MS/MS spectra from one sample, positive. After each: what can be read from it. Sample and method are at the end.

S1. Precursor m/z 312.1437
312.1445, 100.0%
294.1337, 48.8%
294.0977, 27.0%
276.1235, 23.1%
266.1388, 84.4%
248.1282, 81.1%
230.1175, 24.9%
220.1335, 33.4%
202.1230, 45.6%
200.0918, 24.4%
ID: Level 3: C15H21NO6 | [M+H]+ | 3-Pyrrolidineacetic acid, 2-carboxy-4-[(1Z,3E,5R)-5-carboxy-1-methyl-1,3-hexadien-1-yl]-, (2S,3S,4S)- or isomer | CC(=CC=CC(C)C(=O)O)C1CNC(C(=O)O)C1CC(=O)O. Observed at 2.3 min.
Assigned peaks: 202.1230 = C13H16NO+ | 220.1335 = C13H18NO2+ | 230.1175 = C14H16NO2+ | 248.1282 = C14H18NO3+ | 266.1388 = C14H20NO4+ | 276.1235 = C15H18NO4+ | 294.1337 = C15H20NO5+ | 312.1445 = C15H22NO6+ precursor

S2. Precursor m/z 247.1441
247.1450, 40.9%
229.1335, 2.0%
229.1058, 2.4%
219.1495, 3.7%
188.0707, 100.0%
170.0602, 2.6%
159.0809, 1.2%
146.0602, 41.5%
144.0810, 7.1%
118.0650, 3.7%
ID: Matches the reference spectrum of Hypaphorine. Formula C14H18N2O2, ion [M+H]+, structure C[N+](C)(C)C(Cc1c[nH]c2ccccc12)C(=O)[O-]. Isomers are not excluded. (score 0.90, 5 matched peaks). Observed at 3.0 min.
Assigned peaks: 118.0650 = C8H8N+ | 144.0810 = C10H10N+ | 146.0602 = C9H8NO+ | 170.0602 = C11H8NO+ | 188.0707 = C11H10NO2+ | 247.1450 = C14H19N2O2+ precursor

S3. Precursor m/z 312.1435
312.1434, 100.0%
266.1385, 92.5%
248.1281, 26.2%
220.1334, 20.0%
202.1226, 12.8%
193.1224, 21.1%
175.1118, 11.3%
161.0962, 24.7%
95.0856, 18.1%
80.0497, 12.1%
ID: [M+H]+, C15H21NO6, C(C(=O)O)C1C(C(C)=CC=CC(C)C(=O)O)CNC1C(=O)O, 3-Pyrrolidineacetic acid, 2-carboxy-4-[(1Z,3E,5R)-5-carboxy-1-methyl-1,3-hexadien-1-yl]-, (2S,3S,4S)- [level 2]. Observed at 3.3 min.
Assigned peaks: 80.0497 = C5H6N+ | 95.0856 = C7H11+ | 175.1118 = C12H15O+ | 193.1224 = C12H17O2+ | 202.1226 = C13H16NO+ | 220.1334 = C13H18NO2+ | 248.1281 = C14H18NO3+ | 266.1385 = C14H20NO4+ | 312.1434 = C15H22NO6+ precursor

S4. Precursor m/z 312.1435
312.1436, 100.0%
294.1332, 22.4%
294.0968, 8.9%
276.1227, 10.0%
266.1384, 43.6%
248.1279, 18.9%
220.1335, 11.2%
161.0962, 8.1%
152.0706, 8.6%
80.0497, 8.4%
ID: Tentative: 3-Pyrrolidineacetic acid, 2-carboxy-4-[(1Z,3E,5R)-5-carboxy-1-methyl-1,3-hexadien-1-yl]-, (2S,3S,4S)- (C15H21NO6, [M+H]+), CC(=CC=CC(C)C(=O)O)C1CNC(C(=O)O)C1CC(=O)O, or a close isomer. Observed at 3.5 min.
Assigned peaks: 80.0497 = C5H6N+ | 152.0706 = C8H10NO2+ | 220.1335 = C13H18NO2+ | 248.1279 = C14H18NO3+ | 266.1384 = C14H20NO4+ | 276.1227 = C15H18NO4+ | 294.1332 = C15H20NO5+ | 312.1436 = C15H22NO6+ precursor

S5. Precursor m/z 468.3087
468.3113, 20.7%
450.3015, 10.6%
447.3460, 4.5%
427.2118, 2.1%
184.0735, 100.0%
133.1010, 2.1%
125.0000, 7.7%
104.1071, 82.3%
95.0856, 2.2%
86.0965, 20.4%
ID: Fragments are those of a lysophosphatidylcholine. Mass fits LPC 14:0, C22H46NO7P, as [M+H]+. Observed at 9.7 min.
Assigned peaks: 86.0965 = C5H12N+ | 104.1071 = C5H14NO+ | 125.0000 = C2H6O4P+ | 184.0735 = C5H15NO4P+ | 468.3113 = C22H47NO7P+ precursor

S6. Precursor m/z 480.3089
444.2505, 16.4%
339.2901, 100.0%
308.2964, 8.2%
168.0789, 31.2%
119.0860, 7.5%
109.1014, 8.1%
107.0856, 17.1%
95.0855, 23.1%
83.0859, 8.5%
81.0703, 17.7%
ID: Fragments are those of a lysophosphatidylethanolamine. Mass fits LPE 18:1, C23H46NO7P, as [M+H]+. Observed at 10.3 min.
Assigned peaks: 81.0703 = C6H9+ | 83.0859 = C6H11+ | 95.0855 = C7H11+ | 107.0856 = C8H11+ | 109.1014 = C8H13+ | 119.0860 = C9H11+ | 168.0789 = C5H15NO3P+ | 308.2964 = C20H38NO+ | 339.2901 = C21H39O3+

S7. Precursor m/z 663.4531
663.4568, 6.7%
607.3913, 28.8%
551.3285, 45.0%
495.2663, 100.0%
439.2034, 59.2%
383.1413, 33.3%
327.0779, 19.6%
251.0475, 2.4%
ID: [M+H]+, C42H63O4P, CC(C)(C)c1ccc(OP(=O)(Oc2ccc(C(C)(C)C)cc2C(C)(C)C)Oc2ccc(C(C)(C)C)cc2C(C)(C)C)c(C(C)(C)C)c1, Tris(2,4-di-tert-butylphenyl)phosphate [level 2]. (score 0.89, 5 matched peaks). Observed at 11.6 min.
Assigned peaks: 383.1413 = C22H24O4P+ | 439.2034 = C26H32O4P+ | 495.2663 = C30H40O4P+ | 551.3285 = C34H48O4P+ | 607.3913 = C38H56O4P+ | 663.4568 = C42H64O4P+ precursor

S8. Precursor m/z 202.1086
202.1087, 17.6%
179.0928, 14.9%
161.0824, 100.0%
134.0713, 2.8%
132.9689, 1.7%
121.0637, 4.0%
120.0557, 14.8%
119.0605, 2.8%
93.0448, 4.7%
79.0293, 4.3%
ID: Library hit: Zeatin; C10H13N5O; [M+H-H2O]+; CC(=CCNc1ncnc2[nH]cnc12)CO. (Imidazopyrimidines). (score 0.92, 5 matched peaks). Observed at 12.2 min.
Assigned peaks: 79.0293 = C4H3N2+ | 93.0448 = C5H5N2+ | 120.0557 = C6H6N3+ | 161.0824 = C8H9N4+ | 202.1087 = C10H12N5+ precursor

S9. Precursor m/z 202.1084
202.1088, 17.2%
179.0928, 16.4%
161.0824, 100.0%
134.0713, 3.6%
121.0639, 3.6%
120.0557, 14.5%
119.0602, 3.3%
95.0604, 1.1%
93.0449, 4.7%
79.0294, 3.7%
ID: C10H13N5O, seen as [M+H-H2O]+. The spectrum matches Zeatin, CC(=CCNc1ncnc2[nH]cnc12)CO (MSI level 2). Isomers are not excluded. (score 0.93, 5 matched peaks). Observed at 12.3 min.
Assigned peaks: 79.0294 = C4H3N2+ | 120.0557 = C6H6N3+ | 134.0713 = C7H8N3+ | 161.0824 = C8H9N4+ | 202.1088 = C10H12N5+ precursor

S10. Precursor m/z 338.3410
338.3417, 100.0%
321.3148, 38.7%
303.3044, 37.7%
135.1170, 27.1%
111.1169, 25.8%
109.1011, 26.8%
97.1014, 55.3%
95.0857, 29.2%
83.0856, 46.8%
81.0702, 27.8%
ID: Level 2: C22H43NO | [M+H]+ | NCCCCCCCCCCCCCCCC(=O)C1CCCCC1 Chain isomers are possible. Observed at 12.5 min.
Assigned peaks: 81.0702 = C6H9+ | 83.0856 = C6H11+ | 95.0857 = C7H11+ | 97.1014 = C7H13+ | 109.1011 = C8H13+ | 111.1169 = C8H15+ | 135.1170 = C10H15+ | 303.3044 = C22H39+ | 321.3148 = C22H41O+ | 338.3417 = C22H44NO+ precursor

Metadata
Source given for the study: environmental samples
Mass spectrometer: Q Exactive
Extract: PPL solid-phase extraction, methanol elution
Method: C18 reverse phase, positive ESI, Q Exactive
Material: seawater dissolved organic matter
Latitude and longitude as deposited: 34.85 N, 121.53 W
Dataset: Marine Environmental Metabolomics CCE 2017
